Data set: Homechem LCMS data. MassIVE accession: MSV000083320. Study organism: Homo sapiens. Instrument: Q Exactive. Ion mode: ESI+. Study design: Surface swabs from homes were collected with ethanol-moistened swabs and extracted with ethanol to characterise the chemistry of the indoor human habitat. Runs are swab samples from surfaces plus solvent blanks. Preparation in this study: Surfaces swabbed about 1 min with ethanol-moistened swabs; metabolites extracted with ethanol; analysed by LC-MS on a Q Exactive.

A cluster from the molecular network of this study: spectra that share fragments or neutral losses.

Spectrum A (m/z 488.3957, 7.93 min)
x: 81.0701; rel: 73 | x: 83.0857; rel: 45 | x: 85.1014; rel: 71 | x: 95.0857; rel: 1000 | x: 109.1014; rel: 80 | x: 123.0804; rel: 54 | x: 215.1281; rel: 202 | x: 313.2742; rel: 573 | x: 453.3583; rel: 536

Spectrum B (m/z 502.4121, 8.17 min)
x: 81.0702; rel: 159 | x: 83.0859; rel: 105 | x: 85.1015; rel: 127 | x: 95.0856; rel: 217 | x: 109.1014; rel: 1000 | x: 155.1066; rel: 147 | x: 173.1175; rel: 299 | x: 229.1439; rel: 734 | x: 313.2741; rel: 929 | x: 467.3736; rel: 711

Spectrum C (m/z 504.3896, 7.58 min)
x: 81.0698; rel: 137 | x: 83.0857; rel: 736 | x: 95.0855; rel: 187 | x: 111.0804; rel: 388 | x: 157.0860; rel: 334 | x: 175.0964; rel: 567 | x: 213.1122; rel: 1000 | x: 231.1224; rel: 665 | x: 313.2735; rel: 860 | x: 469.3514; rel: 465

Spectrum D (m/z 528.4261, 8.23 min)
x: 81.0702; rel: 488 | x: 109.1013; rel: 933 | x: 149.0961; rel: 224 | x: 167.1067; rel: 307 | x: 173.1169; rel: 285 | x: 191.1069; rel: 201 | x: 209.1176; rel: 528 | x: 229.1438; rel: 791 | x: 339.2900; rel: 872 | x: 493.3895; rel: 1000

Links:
A to B: +14.0164, +CH2
B to C: +1.9775, +O -CH2
B to D: +26.0141, +C2H2

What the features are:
B: Ion formula probably C28H56NO6+.
A: The ion is C27H54NO6+. Likely class: Glycerolipids.
C: Fragment formulas: 313.2735 C19H37O3+, 213.1122 C11H17O4+, 83.0857 C6H11+. The ion is C27H54NO7+. Likely class: Glycerolipids.
D: The ion is C30H58NO6+. Likely class: Glycerolipids.
